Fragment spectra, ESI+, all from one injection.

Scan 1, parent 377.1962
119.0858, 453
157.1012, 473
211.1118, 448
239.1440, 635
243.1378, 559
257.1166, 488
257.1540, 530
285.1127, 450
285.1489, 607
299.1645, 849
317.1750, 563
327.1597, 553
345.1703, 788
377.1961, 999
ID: Ion formula C21H29O6+; adduct and structure open. Confidence 1.00. Observed at 563 s.

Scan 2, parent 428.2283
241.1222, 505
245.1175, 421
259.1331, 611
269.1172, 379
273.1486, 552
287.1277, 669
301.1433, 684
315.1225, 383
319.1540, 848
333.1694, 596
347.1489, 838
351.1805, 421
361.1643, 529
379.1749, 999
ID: Likely formula C21H30O8 ([M+NH4]+, ion C21H34NO8+). Confidence 0.97. Observed at 564 s.

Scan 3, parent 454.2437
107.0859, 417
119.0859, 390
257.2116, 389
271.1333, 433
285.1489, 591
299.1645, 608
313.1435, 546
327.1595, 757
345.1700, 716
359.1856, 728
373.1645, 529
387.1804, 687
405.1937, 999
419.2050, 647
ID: Likely formula C23H32O8 ([M+NH4]+, ion C23H36NO8+). Confidence 0.97. Observed at 564 s.

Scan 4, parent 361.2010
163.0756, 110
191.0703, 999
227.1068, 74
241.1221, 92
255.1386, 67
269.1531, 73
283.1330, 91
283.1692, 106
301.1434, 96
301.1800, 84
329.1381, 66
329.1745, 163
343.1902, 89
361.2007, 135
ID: Ion formula C21H29O5+; adduct and structure open. Confidence 1.00. Observed at 565 s.

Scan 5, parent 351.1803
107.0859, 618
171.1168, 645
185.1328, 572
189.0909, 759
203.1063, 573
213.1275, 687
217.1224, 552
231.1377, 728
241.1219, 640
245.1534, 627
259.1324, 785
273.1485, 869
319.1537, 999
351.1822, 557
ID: Ion formula C19H27O6+; adduct and structure open. Confidence 0.99. Observed at 565 s.
Possible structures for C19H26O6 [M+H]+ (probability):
COC(=O)C12CC3(C)CC(C=C(C)C(=O)O)(C1)CC(C(=O)OC)(C3)C2, p=6%
COC(=O)C=C(C)C=CC1(O)C(C)=C(CC(=O)OC)C(=O)CC1(C)C, p=6%
not listed, p=88%

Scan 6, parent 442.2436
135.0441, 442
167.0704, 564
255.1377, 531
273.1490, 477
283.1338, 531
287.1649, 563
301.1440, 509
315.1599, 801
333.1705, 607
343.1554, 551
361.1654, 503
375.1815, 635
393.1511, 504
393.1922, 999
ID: Fragment formulas: 393.1922 C21H29O7+, 315.1599 C19H23O4+. Likely formula C22H32O8 ([M+NH4]+, ion C22H36NO8+). Confidence 0.95. Observed at 568 s.

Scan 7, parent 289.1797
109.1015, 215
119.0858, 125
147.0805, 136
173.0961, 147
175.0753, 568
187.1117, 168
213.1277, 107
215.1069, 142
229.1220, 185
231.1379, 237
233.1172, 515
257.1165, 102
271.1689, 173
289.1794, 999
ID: Fragment formulas: 233.1172 C14H17O3+, 231.1379 C15H19O2+, 175.0753 C11H11O2+. Ion formula C18H25O3+; adduct and structure open. Class: Prenol lipids. Confidence 1.00. Observed at 569 s.

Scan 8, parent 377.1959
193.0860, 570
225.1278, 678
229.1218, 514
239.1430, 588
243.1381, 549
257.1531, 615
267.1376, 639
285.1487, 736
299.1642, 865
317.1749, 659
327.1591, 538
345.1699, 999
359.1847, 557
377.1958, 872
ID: Ion formula C21H29O6+; adduct and structure open. Confidence 1.00. Observed at 569 s.

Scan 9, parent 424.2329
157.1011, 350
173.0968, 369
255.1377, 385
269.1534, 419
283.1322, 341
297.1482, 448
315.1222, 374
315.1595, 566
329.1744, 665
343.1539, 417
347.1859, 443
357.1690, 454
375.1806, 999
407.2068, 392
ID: Likely formula C22H30O7 ([M+NH4]+, ion C22H34NO7+). Confidence 0.98. Observed at 571 s.

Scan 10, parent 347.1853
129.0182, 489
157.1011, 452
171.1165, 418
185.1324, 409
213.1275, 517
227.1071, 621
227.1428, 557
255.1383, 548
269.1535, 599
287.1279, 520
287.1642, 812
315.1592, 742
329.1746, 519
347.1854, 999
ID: Ion formula C20H27O5+; adduct and structure open. Confidence 1.00. Observed at 573 s.

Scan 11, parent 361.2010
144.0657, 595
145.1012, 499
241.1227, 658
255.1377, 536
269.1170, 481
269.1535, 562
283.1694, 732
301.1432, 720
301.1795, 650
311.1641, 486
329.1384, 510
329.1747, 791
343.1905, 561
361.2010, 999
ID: Ion formula C21H29O5+; adduct and structure open. Confidence 0.99. Observed at 574 s.

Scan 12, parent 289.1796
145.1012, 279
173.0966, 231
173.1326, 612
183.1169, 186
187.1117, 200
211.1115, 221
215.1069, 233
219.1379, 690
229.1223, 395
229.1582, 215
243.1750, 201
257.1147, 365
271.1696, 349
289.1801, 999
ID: Peaks explained: 219.1379 C14H19O2+, 173.1326 C13H17+. Ion formula C18H25O3+; adduct and structure open. Confidence 0.99. Observed at 574 s.

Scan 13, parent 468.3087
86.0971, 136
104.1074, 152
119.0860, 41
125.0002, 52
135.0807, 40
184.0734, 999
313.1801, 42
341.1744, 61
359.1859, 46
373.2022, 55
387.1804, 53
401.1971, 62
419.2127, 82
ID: Fragment formulas: 341.1744 C14H30O7P+, 184.0734 C5H15NO4P+, 104.1074 C5H14NO+, 86.0971 C5H12N+. Level 3: LPC 14:0 | C22H46NO7P | [M+H]+. The spectrum gives chain length, not branching or attachment site. Observed at 576 s.

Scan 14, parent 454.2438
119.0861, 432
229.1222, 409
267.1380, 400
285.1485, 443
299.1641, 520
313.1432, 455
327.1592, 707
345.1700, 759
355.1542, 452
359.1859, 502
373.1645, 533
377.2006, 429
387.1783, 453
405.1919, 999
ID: Assigned ions: 405.1919 C22H29O7+, 345.1700 C20H25O5+. Likely formula C23H32O8 ([M+NH4]+, ion C23H36NO8+). Confidence 0.95. Observed at 577 s.

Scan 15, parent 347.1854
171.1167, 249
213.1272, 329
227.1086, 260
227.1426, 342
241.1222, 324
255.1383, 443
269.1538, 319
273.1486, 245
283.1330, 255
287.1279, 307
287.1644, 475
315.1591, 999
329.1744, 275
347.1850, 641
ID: Ion formula C20H27O5+; adduct and structure open. Confidence 1.00. Observed at 579 s.

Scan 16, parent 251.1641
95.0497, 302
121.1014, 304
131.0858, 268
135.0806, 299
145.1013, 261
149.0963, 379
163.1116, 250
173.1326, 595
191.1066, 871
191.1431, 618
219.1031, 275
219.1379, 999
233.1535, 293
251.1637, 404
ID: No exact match. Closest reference: artemisinin, CC1CCC2C(C)C(=O)OC3OC4(C)CCC1C32OO4 ([M+H-H2O]+ 265.1434), shifted by -13.9793 (+H2 -O). Ion formula C15H23O3+. The formula is firmer than the structure. Observed at 579 s.

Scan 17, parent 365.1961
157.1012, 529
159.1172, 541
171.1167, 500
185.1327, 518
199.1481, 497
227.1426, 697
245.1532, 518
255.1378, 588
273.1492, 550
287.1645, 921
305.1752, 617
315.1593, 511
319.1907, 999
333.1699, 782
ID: Peaks explained: 333.1699 C19H25O5+, 319.1907 C19H27O4+, 305.1752 C18H25O4+, 287.1645 C18H23O3+. Likely formula C20H28O6 ([M+H]+, ion C20H29O6+). Confidence 0.85. Observed at 580 s.

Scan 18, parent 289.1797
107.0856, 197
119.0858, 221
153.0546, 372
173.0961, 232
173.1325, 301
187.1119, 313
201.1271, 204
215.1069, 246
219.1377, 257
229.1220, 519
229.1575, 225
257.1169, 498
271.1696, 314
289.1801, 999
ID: Fragments: 229.1220 C15H17O2+, 153.0546 C8H9O3+. Ion formula C18H25O3+; adduct and structure open. Confidence 0.98. Observed at 581 s.

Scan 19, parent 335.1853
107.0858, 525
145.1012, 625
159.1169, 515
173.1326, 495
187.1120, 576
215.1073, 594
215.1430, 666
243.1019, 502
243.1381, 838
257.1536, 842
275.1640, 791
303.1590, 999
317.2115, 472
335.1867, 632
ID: Ion formula C19H27O5+; adduct and structure open. Confidence 1.00. Observed at 583 s.

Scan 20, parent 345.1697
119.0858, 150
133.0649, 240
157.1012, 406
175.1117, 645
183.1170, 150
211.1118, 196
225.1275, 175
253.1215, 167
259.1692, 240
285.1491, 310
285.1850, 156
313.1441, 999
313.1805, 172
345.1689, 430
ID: Ion formula C20H25O5+; adduct and structure open. Confidence 1.00. Observed at 584 s.

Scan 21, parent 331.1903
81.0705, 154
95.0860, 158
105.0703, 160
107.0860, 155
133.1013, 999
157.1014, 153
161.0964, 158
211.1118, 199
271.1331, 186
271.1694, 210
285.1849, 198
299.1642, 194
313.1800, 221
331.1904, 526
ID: Level 4: C20H26O4 | [M+H]+. Observed at 585 s.

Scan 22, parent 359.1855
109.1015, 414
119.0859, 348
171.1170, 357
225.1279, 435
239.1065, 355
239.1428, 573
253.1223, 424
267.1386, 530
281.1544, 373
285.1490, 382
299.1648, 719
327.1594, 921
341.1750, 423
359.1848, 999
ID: Peaks explained: 327.1594 C20H23O4+, 299.1648 C19H23O3+, 239.1428 C17H19O+. Ion formula C21H27O5+; adduct and structure open. Confidence 1.00. Observed at 586 s.

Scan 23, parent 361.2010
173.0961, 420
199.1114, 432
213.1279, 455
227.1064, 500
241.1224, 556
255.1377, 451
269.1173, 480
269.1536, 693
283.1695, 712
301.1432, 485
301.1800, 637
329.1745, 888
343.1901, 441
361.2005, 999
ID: Ion formula C21H29O5+; adduct and structure open. Confidence 0.99. Observed at 587 s.

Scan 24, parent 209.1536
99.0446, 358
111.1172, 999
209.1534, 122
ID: Ion formula C13H21O2+; adduct and structure open. Confidence 0.98. Observed at 587 s.

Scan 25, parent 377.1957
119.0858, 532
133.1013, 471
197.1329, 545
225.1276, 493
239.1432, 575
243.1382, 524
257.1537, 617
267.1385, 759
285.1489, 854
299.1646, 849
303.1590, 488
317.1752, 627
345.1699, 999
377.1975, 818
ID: Likely formula C21H28O6 ([M+H]+, ion C21H29O6+). Class: Prenol lipids. Confidence 0.88. Observed at 591 s.

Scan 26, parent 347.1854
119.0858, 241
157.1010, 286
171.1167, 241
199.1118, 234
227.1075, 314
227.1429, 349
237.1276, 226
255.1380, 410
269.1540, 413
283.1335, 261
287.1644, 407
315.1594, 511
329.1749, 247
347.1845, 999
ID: Peaks explained: 315.1594 C19H23O4+, 287.1644 C18H23O3+, 269.1540 C18H21O2+, 255.1380 C17H19O2+. Ion formula C20H27O5+; adduct and structure open. Confidence 1.00. Observed at 593 s.

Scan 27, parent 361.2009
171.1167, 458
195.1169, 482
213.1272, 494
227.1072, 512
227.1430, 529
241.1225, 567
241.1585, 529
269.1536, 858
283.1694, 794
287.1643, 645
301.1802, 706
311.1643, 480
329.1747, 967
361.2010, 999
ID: Assigned ions: 329.1747 C20H25O4+, 269.1536 C18H21O2+. Ion formula C21H29O5+; adduct and structure open. Confidence 1.00. Observed at 593 s.

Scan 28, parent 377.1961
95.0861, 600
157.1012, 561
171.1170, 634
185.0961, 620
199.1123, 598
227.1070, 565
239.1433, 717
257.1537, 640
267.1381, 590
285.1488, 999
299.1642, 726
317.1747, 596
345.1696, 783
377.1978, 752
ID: Likely formula C21H28O6 ([M+H]+, ion C21H29O6+). Class: Prenol lipids. Confidence 0.85. Observed at 597 s.

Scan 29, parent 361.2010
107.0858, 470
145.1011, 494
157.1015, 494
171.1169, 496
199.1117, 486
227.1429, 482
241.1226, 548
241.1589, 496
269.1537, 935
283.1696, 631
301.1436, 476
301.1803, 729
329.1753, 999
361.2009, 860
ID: Main product ions: 329.1753 C20H25O4+, 301.1803 C19H25O3+, 283.1696 C19H23O2+, 269.1537 C18H21O2+, 241.1226 C16H17O2+, 171.1169 C13H15+. Ion formula C21H29O5+; adduct and structure open. Confidence 1.00. Observed at 600 s.

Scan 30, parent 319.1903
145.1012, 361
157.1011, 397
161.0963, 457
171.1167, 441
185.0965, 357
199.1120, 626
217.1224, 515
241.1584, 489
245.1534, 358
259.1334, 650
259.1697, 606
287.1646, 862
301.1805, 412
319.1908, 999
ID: Ion formula C19H27O4+; adduct and structure open. Confidence 1.00. Observed at 600 s.

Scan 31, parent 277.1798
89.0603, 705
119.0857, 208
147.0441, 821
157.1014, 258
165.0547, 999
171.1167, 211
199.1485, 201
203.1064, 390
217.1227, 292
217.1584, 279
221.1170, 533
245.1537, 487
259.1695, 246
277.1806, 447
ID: Likely formula C17H24O3 ([M+H]+, ion C17H25O3+). Confidence 0.93. Observed at 601 s.
Possible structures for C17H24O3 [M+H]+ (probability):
3,5-Di-tert-butyl-4-hydroxycinnamic acid, (E)-, CC(C)(C)c1cc(C=CC(=O)O)cc(C(C)(C)C)c1O, p=16%
not listed, p=84%

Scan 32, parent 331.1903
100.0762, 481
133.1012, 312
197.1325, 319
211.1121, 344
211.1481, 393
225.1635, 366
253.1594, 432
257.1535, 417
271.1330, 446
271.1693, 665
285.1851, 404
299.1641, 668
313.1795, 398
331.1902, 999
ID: Ion formula C20H27O4+; adduct and structure open. Confidence 1.00. Observed at 608 s.

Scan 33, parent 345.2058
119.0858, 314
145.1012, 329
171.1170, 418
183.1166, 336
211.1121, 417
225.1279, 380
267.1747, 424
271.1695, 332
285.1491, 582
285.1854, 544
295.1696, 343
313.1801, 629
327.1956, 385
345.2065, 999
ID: Ion formula C21H29O4+; adduct and structure open. Confidence 1.00. Observed at 608 s.

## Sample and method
Source given for the study: environmental samples
Instrument: Q Exactive
Preparation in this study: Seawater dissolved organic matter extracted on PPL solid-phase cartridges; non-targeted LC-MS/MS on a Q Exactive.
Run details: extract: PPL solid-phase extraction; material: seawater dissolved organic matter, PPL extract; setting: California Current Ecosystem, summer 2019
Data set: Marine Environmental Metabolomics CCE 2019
